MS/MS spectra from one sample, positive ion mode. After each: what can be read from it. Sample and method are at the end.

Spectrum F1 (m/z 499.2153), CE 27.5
Tall, >25%: [499.2151 [C22H36NaO11+ precursor]]
Medium, 5-25%: [383.2038 [C18H32NaO7+], 425.2147 [C20H34NaO8+], 455.2254 [C21H36NaO9+], 469.2042 [C21H34NaO10+]]
Short, <5%: [67.0550 [C5H7+], 69.0343 [C4H5O+], 69.0706, 71.0500, 79.0550, 81.0341, 81.0706 [C6H9+], 85.0291 [C4H5O2+], 91.0548, 93.0705 [C7H9+], 95.0497 [C6H7O+], 95.0861 [C7H11+], 97.0287, 107.0862, 109.1017 [C8H13+], 133.1014 [C10H13+], 139.0388, 221.1514 [C12H22NaO2+], 233.1535, 245.0636, 251.1614 [C13H24NaO3+], 269.1753, 270.1793, 289.0534, 302.1688, 365.1951 [C20H29O6+], 383.2516, 407.2050 [C20H32NaO7+], 413.2153 [C19H34NaO8+], 426.2199, 470.2058]
Annotation: Likely formula C22H36O11 ([M+Na]+, ion C22H36NaO11+).

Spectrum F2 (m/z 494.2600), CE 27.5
Tall, >25%: [71.0499 [C4H7O+], 85.0291 [C4H5O2+], 129.0548 [C6H9O3+]]
Medium, 5-25%: [57.0344 [C3H5O+], 69.0706 [C5H9+], 83.0498 [C5H7O+], 109.1014 [C8H13+], 111.0445 [C6H7O2+], 127.0391 [C6H7O3+], 147.0651 [C6H11O4+], 164.0919 [C6H14NO4+]]
Short, <5%: [55.0550, 67.0551 [C5H7+], 69.0343 [C4H5O+], 73.0291, 75.0449, 81.0342, 81.0706 [C6H9+], 91.0548, 93.0703, 95.0498, 95.0861, 97.0288 [C5H5O2+], 99.0446, 105.0702, 107.0860, 121.1012, 123.1170, 125.0157, 133.1015, 169.1228, 180.0867, 193.1224, 211.0523, 229.1794, 269.1752]
Annotation: Likely formula C22H36O11 ([M+NH4]+, ion C22H40NO11+).
Chance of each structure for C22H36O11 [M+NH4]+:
CC(C)=CCCC(C)=CC(=O)OC1OC(COC2OC(C)C(O)C(O)C2O)C(O)C(O)C1O: 22%
other: 78%

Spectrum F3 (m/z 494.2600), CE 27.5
Tall, >25%: [69.0343 [C4H5O+], 81.0340 [C5H5O+], 81.0706 [C6H9+], 85.0291 [C4H5O2+], 87.0082 [C3H3O3+], 95.0861 [C7H11+], 97.0289 [C5H5O2+], 105.0188 [C3H5O4+], 109.0288 [C6H5O2+], 109.1017 [C8H13+], 127.0392 [C6H7O3+], 145.0495 [C6H9O4+], 175.1481 [C13H19+], 193.1589 [C13H21O+], 211.1693 [C13H23O2+], 229.1797 [C13H25O3+]]
Medium, 5-25%: [55.0186 [C3H3O+], 55.0550 [C4H7+], 67.0551 [C5H7+], 69.0706 [C5H9+], 71.0498 [C4H7O+], 79.0548 [C6H7+], 83.0861 [C6H11+], 91.0547 [C7H7+], 93.0704 [C7H9+], 97.0652 [C6H9O+], 97.1019 [C7H13+], 99.0446 [C5H7O2+], 105.0703 [C8H9+], 107.0858 [C8H11+], 119.0858 [C9H11+], 133.1012 [C10H13+], 151.1480 [C11H19+], 159.0292 [C6H7O5+], 213.0398 [C9H9O6+], 231.0501 [C9H11O7+]]
Annotation: Likely formula C22H36O11 ([M+NH4]+, ion C22H40NO11+).

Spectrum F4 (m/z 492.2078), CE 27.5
Tall, >25%: [105.0702 [C8H9+], 133.1013 [C10H13+], 161.0961 [C11H13O+], 207.1016 [C12H15O3+]]
Medium, 5-25%: [69.0342 [C4H5O+], 71.0499 [C4H7O+], 85.0291 [C4H5O2+], 91.0548 [C7H7+], 119.0858 [C9H11+], 127.0390 [C6H7O3+], 145.0495 [C6H9O4+], 147.0804 [C10H11O+], 178.0497 [C9H8NO3+], 347.0767]
Short, <5%: [61.0291, 79.0548, 81.0342, 93.0703, 95.0132, 97.0288 [C5H5O2+], 99.0445, 117.0703, 131.0854, 134.1047, 137.0599, 141.0183, 143.0857 [C11H11+], 162.0548, 163.0601, 179.1067, 189.0910, 208.1054, 281.1388, 299.1498, 330.2632, 383.1340]
Annotation: Likely formula C21H30O12 ([M+NH4]+, ion C21H34NO12+).

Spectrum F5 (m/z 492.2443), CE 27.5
Tall, >25%: [71.0499 [C4H7O+], 85.0290 [C4H5O2+], 129.0547 [C6H9O3+]]
Medium, 5-25%: [57.0344 [C3H5O+], 83.0498 [C5H7O+], 111.0444 [C6H7O2+], 147.0653 [C6H11O4+], 178.0497 [C9H8NO3+]]
Short, <5%: [55.0551, 67.0549, 69.0342, 73.0290, 75.0447 [C3H7O2+], 79.0549, 81.0342, 87.0446, 93.0704, 95.0499, 97.0290 [C5H5O2+], 99.0445, 107.0861, 119.0862, 121.0650, 121.1013 [C9H13+], 127.0391 [C6H7O3+], 145.0494, 149.0961, 161.0962, 162.0552, 164.0919, 167.1068 [C10H15O2+], 180.0862, 181.1225, 255.0879, 313.1178, 474.1653]
Annotation: Likely formula C22H34O11 ([M+NH4]+, ion C22H38NO11+). Class: Organooxygen compounds.

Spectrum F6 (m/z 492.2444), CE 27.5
Tall, >25%: [85.0291 [C4H5O2+], 105.0187 [C3H5O4+], 121.1015 [C9H13+], 127.0393 [C6H7O3+], 133.1013 [C10H13+], 135.0806 [C9H11O+], 147.1169 [C11H15+], 191.1431 [C13H19O+], 209.1537 [C13H21O2+], 219.1018 [C13H15O3+], 227.1642 [C13H23O3+]]
Medium, 5-25%: [55.0551 [C4H7+], 69.0343 [C4H5O+], 69.0707 [C5H9+], 81.0340 [C5H5O+], 81.0706 [C6H9+], 87.0083 [C3H3O3+], 93.0704 [C7H9+], 95.0497 [C6H7O+], 95.0862 [C7H11+], 97.0289 [C5H5O2+], 97.0651 [C6H9O+], 99.0446 [C5H7O2+], 105.0705 [C8H9+], 107.0860 [C8H11+], 109.0287 [C6H5O2+], 109.0652 [C7H9O+], 119.0857 [C9H11+], 123.0807 [C8H11O+], 137.0960 [C9H13O+], 145.0496 [C6H9O4+], 153.0913 [C9H13O2+], 155.1065 [C9H15O2+], 163.1483 [C12H19+], 165.1275 [C11H17O+], 173.1324 [C13H17+]]
Annotation: Likely formula C22H34O11 ([M+NH4]+, ion C22H38NO11+).

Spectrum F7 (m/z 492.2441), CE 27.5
Tall, >25%: [85.0291 [C4H5O2+], 109.1015 [C8H13+], 133.1013 [C10H13+], 191.1431 [C13H19O+], 209.1535 [C13H21O2+], 331.0808]
Medium, 5-25%: [55.0551 [C4H7+], 69.0343 [C4H5O+], 71.0499 [C4H7O+], 81.0342 [C5H5O+], 81.0705 [C6H9+], 83.0499 [C5H7O+], 83.0862 [C6H11+], 87.0081 [C3H3O3+], 93.0704 [C7H9+], 95.0496 [C6H7O+], 95.0861 [C7H11+], 97.0289 [C5H5O2+], 97.0653 [C6H9O+], 105.0186 [C3H5O4+], 105.0704 [C8H9+], 107.0860 [C8H11+], 109.0288 [C6H5O2+], 109.0651 [C7H9O+], 119.0862 [C9H11+], 121.1014 [C9H13+], 127.0393 [C6H7O3+], 129.0545 [C6H9O3+], 131.0857 [C10H11+], 147.1168 [C11H15+], 151.1118 [C10H15O+], 153.0912 [C9H13O2+], 167.1429 [C11H19O+], 173.1326 [C13H17+], 227.1280 [C12H19O4+], 227.1639 [C13H23O3+]]
Annotation: Likely formula C22H34O11 ([M+NH4]+, ion C22H38NO11+).

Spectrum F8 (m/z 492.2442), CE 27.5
Tall, >25%: [85.0290 [C4H5O2+], 95.0497 [C6H7O+], 133.1012 [C10H13+], 191.1431 [C13H19O+], 209.1536 [C13H21O2+], 227.1641 [C13H23O3+]]
Medium, 5-25%: [55.0551 [C4H7+], 69.0343 [C4H5O+], 81.0342 [C5H5O+], 81.0706 [C6H9+], 83.0497 [C5H7O+], 83.0861 [C6H11+], 87.0082 [C3H3O3+], 93.0704 [C7H9+], 95.0862 [C7H11+], 97.0290 [C5H5O2+], 97.0654 [C6H9O+], 99.0445 [C5H7O2+], 105.0187 [C3H5O4+], 105.0703 [C8H9+], 107.0859 [C8H11+], 109.0288 [C6H5O2+], 109.0652 [C7H9O+], 109.1014 [C8H13+], 119.0857 [C9H11+], 121.1015 [C9H13+], 127.0392 [C6H7O3+], 131.0858 [C10H11+], 135.0800 [C9H11O+], 145.0498 [C6H9O4+], 147.1169 [C11H15+], 151.1118 [C10H15O+], 153.0911 [C9H13O2+], 167.1435 [C11H19O+], 173.1326 [C13H17+], 219.1011 [C13H15O3+]]
Annotation: Likely formula C22H34O11 ([M+NH4]+, ion C22H38NO11+).

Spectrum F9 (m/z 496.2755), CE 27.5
Tall, >25%: [71.0499 [C4H7O+], 85.0290 [C4H5O2+], 93.0705 [C7H9+], 109.1015 [C8H13+], 129.0547 [C6H9O3+], 135.1169 [C10H15+]]
Medium, 5-25%: [57.0344 [C3H5O+], 69.0343 [C4H5O+], 75.0447 [C3H7O2+], 83.0498 [C5H7O+], 87.0445 [C4H7O2+], 91.0547 [C7H7+], 97.0290 [C5H5O2+], 107.0860 [C8H11+], 111.0445 [C6H7O2+], 115.0393 [C5H7O3+], 121.1014 [C9H13+], 127.0391 [C6H7O3+], 147.0650 [C6H11O4+], 149.1326 [C11H17+], 153.1274 [C10H17O+], 167.1067 [C10H15O2+], 281.1750, 297.1691, 309.1180 [C12H21O9+]]
Short, <5%: [67.0551, 73.0291 [C3H5O2+], 79.0548, 81.0704 [C6H9+], 95.0859 [C7H11+], 133.0494 [C5H9O4+], 137.0229, 145.0496 [C6H9O4+], 164.0918 [C6H14NO4+], 177.1274 [C12H17O+], 255.0860]
Annotation: Likely formula C22H38O11 ([M+NH4]+, ion C22H42NO11+).

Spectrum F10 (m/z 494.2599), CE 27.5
Tall, >25%: [71.0499 [C4H7O+], 85.0290 [C4H5O2+], 129.0547 [C6H9O3+]]
Medium, 5-25%: [55.0551 [C4H7+], 57.0343 [C3H5O+], 69.0708 [C5H9+], 75.0447 [C3H7O2+], 81.0706 [C6H9+], 83.0498 [C5H7O+], 100.1124, 111.0445 [C6H7O2+], 121.1012 [C9H13+], 123.1169 [C9H15+], 147.0655 [C6H11O4+], 151.1119 [C10H15O+], 154.1227 [C9H16NO+], 168.1388 [C10H18NO+], 182.1169 [C10H16NO2+], 182.1537 [C11H20NO+], 209.0442 [C10H9O5+], 297.1703 [C16H25O5+]]
Short, <5%: [67.0547, 69.0343, 91.0547, 95.0860, 127.0400 [C6H7O3+], 128.0707, 155.1261, 196.1325 [C11H18NO2+], 312.2620, 313.2672, 409.2960, 423.3024, 424.8143, 450.1772, 476.3643]
Annotation: Likely formula C22H36O11 ([M+NH4]+, ion C22H40NO11+).
Chance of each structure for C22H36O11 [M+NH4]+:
CC(C)=CCCC(C)=CC(=O)OC1OC(COC2OC(C)C(O)C(O)C2O)C(O)C(O)C1O: 22%
other: 78%

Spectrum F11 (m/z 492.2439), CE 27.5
Tall, >25%: [85.0290 [C4H5O2+], 133.1012 [C10H13+], 209.1535 [C13H21O2+]]
Medium, 5-25%: [55.0551 [C4H7+], 69.0342 [C4H5O+], 83.0497 [C5H7O+], 83.0862 [C6H11+], 97.0289 [C5H5O2+], 105.0703 [C8H9+], 107.0859 [C8H11+], 109.1016 [C8H13+], 127.0391 [C6H7O3+], 145.0495 [C6H9O4+], 151.1116 [C10H15O+], 167.1431 [C11H19O+]]
Short, <5%: [67.0550, 81.0341, 81.0707 [C6H9+], 87.0081, 93.0703 [C7H9+], 95.0499 [C6H7O+], 99.0444, 105.0184, 109.0285, 109.0650 [C7H9O+], 111.0808, 121.1012, 123.1171 [C9H15+], 125.0963, 149.1324, 161.0962, 163.0609 [C6H11O5+], 173.1324, 191.1430, 207.1014, 227.1636]
Annotation: Likely formula C22H34O11 ([M+NH4]+, ion C22H38NO11+).

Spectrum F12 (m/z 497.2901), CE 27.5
Tall, >25%: [125.0599 [C7H9O2+], 137.0598 [C8H9O2+], 141.0547 [C7H9O3+], 151.0390 [C8H7O3+], 153.0547 [C8H9O3+], 163.0753 [C10H11O2+], 177.0909 [C11H13O2+], 179.0703 [C10H11O3+], 193.0860 [C11H13O3+]]
Medium, 5-25%: [67.0551 [C5H7+], 79.0549 [C6H7+], 81.0706 [C6H9+], 91.0546 [C7H7+], 93.0705 [C7H9+], 95.0497 [C6H7O+], 95.0861 [C7H11+], 107.0498 [C7H7O+], 108.0210, 111.0447 [C6H7O2+], 121.0650 [C8H9O+], 123.0444 [C7H7O2+], 133.0649 [C9H9O+], 147.0803 [C10H11O+], 151.0752 [C9H11O2+], 161.0599 [C10H9O2+], 167.0707 [C9H11O3+], 175.0755 [C11H11O2+], 177.0551 [C10H9O3+], 189.0906 [C12H13O2+], 191.1069 [C12H15O2+], 196.0727, 203.1069 [C13H15O2+], 215.1061 [C14H15O2+], 217.1221 [C14H17O2+], 465.2635 [C29H37O5+], 479.2789 [C30H39O5+]]
Annotation: Ion formula C30H41O6+; adduct and structure open.

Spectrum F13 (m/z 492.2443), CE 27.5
Tall, >25%: [85.0291 [C4H5O2+], 107.0859 [C8H11+], 133.1013 [C10H13+], 191.1430 [C13H19O+]]
Medium, 5-25%: [69.0342 [C4H5O+], 79.0549 [C6H7+], 81.0343 [C5H5O+], 81.0706 [C6H9+], 83.0497 [C5H7O+], 87.0083 [C3H3O3+], 91.0547 [C7H7+], 93.0704 [C7H9+], 95.0860 [C7H11+], 97.0289 [C5H5O2+], 99.0444 [C5H7O2+], 105.0185 [C3H5O4+], 105.0703 [C8H9+], 109.0288 [C6H5O2+], 109.0653 [C7H9O+], 109.1020 [C8H13+], 119.0857 [C9H11+], 121.1015 [C9H13+], 127.0391 [C6H7O3+], 131.0857 [C10H11+], 135.0806 [C9H11O+], 145.0497 [C6H9O4+], 145.1010 [C11H13+], 147.1171 [C11H15+], 149.1325 [C11H17+], 159.0288 [C6H7O5+], 173.1326 [C13H17+], 175.1478 [C13H19+], 209.1537 [C13H21O2+], 331.0809]
Short, <5%: [71.0499 [C4H7O+], 95.0497 [C6H7O+]]
Annotation: Likely formula C22H34O11 ([M+NH4]+, ion C22H38NO11+).

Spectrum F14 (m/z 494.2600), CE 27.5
Tall, >25%: [60.0453, 85.0291 [C4H5O2+], 95.0860 [C7H11+], 109.1015 [C8H13+], 133.1014 [C10H13+], 135.1169 [C10H15+], 175.1484 [C13H19+], 193.1588 [C13H21O+], 211.1693 [C13H23O2+], 332.2793 [C18H38NO4+]]
Medium, 5-25%: [55.0551 [C4H7+], 67.0550 [C5H7+], 69.0343 [C4H5O+], 69.0706 [C5H9+], 71.0499 [C4H7O+], 79.0551 [C6H7+], 81.0342 [C5H5O+], 81.0707 [C6H9+], 87.0082 [C3H3O3+], 91.0547 [C7H7+], 93.0704 [C7H9+], 97.0290 [C5H5O2+], 97.0654 [C6H9O+], 99.0446 [C5H7O2+], 105.0187 [C3H5O4+], 105.0703 [C8H9+], 107.0859 [C8H11+], 109.0656 [C7H9O+], 119.0857 [C9H11+], 121.1015 [C9H13+], 123.1169 [C9H15+], 127.0391 [C6H7O3+], 137.0961 [C9H13O+], 149.1328 [C11H17+], 151.0750 [C9H11O2+], 314.2695 [C18H36NO3+]]
Annotation: Ion formula C22H40NO11+; adduct and structure open.

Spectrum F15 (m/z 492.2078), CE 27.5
Tall, >25%: [105.0702 [C8H9+], 133.1013 [C10H13+], 161.0961 [C11H13O+], 207.1016 [C12H15O3+]]
Medium, 5-25%: [69.0342 [C4H5O+], 71.0499 [C4H7O+], 85.0291 [C4H5O2+], 91.0548 [C7H7+], 119.0858 [C9H11+], 127.0390 [C6H7O3+], 145.0495 [C6H9O4+], 147.0804 [C10H11O+], 178.0497 [C9H8NO3+], 347.0767]
Short, <5%: [61.0291, 79.0548, 81.0342, 93.0703, 95.0132, 97.0288 [C5H5O2+], 99.0445, 117.0703, 131.0854, 134.1047, 137.0599, 141.0183, 143.0857 [C11H11+], 162.0548, 163.0601, 179.1067, 189.0910, 208.1054, 281.1388, 299.1498, 330.2632, 383.1340]
Annotation: Likely formula C21H30O12 ([M+NH4]+, ion C21H34NO12+).

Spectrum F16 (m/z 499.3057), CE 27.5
Tall, >25%: [165.0911 [C10H13O2+], 168.0417 [C8H8O4+•], 177.0910 [C11H13O2+], 191.1067 [C12H15O2+], 467.2804 [C29H39O5+], 499.3064 [C30H43O6+ precursor]]
Medium, 5-25%: [67.0550 [C5H7+], 79.0549 [C6H7+], 81.0704 [C6H9+], 91.0547 [C7H7+], 105.0704 [C8H9+], 121.0650 [C8H9O+], 125.0600 [C7H9O2+], 135.0805 [C9H11O+], 137.0597 [C8H9O2+], 147.0804 [C10H11O+], 151.0752 [C9H11O2+], 153.0545 [C8H9O3+], 153.0909 [C9H13O2+], 162.0680, 167.0703 [C9H11O3+], 169.0500 [C8H9O4+], 175.0758 [C11H11O2+], 176.0834, 179.1067 [C11H15O2+], 189.0911 [C12H13O2+], 203.1064 [C13H15O2+], 205.1229 [C13H17O2+], 207.1012 [C12H15O3+], 481.2988]
Short, <5%: [95.0497 [C6H7O+], 117.0704 [C9H9+], 123.0444 [C7H7O2+], 139.0393 [C7H7O3+], 139.0755 [C8H11O2+], 161.0599 [C10H9O2+]]
Annotation: Ion formula C30H43O6+; adduct and structure open.

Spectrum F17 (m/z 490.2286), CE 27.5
Tall, >25%: [151.0753 [C9H11O2+], 207.1380 [C13H19O2+]]
Medium, 5-25%: [69.0707 [C5H9+], 85.0290 [C4H5O2+], 127.0391 [C6H7O3+], 175.0754 [C11H11O2+], 225.1484 [C13H21O3+], 231.1379 [C15H19O2+], 249.1482 [C15H21O3+], 273.1483, 315.1589 [C19H23O4+]]
Short, <5%: [69.0344, 81.0341, 87.0083, 91.0548, 97.0288, 105.0186, 109.0289, 121.0650, 123.0806, 129.0185, 139.0756, 145.0494, 152.0784, 159.0290, 165.0911, 177.0907, 188.0828, 189.0902, 208.1415, 217.0860, 219.1383, 231.0499, 291.1607, 297.1477, 419.1693]
Annotation: Likely formula C22H32O11 ([M+NH4]+, ion C22H36NO11+).

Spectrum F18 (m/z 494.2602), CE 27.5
Tall, >25%: [95.0861 [C7H11+], 133.1013 [C10H13+], 135.1170 [C10H15+], 175.1482 [C13H19+], 193.1587 [C13H21O+], 211.1694 [C13H23O2+]]
Medium, 5-25%: [55.0550 [C4H7+], 69.0342 [C4H5O+], 69.0706 [C5H9+], 71.0498 [C4H7O+], 81.0704 [C6H9+], 83.0861 [C6H11+], 85.0291 [C4H5O2+], 87.0082 [C3H3O3+], 93.0705 [C7H9+], 97.0288 [C5H5O2+], 97.0652 [C6H9O+], 99.0446 [C5H7O2+], 105.0184 [C3H5O4+], 105.0704 [C8H9+], 107.0860 [C8H11+], 109.0287 [C6H5O2+], 109.0652 [C7H9O+], 109.1015 [C8H13+], 115.0756 [C6H11O2+], 119.0858 [C9H11+], 121.1014 [C9H13+], 123.1170 [C9H15+], 127.0394 [C6H7O3+], 137.0961 [C9H13O+], 145.0495 [C6H9O4+], 149.1328 [C11H17+], 167.1434 [C11H19O+], 177.1639 [C13H21+], 209.1538 [C13H21O2+], 283.1545 [C15H23O5+]]
Annotation: Likely formula C22H36O11 ([M+NH4]+, ion C22H40NO11+).

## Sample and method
Study organism: Ardisia japonica
Acquired on: Q Exactive
Project: Reference metabolome of Ardisia japonica, several tissues, redundant spectra removed
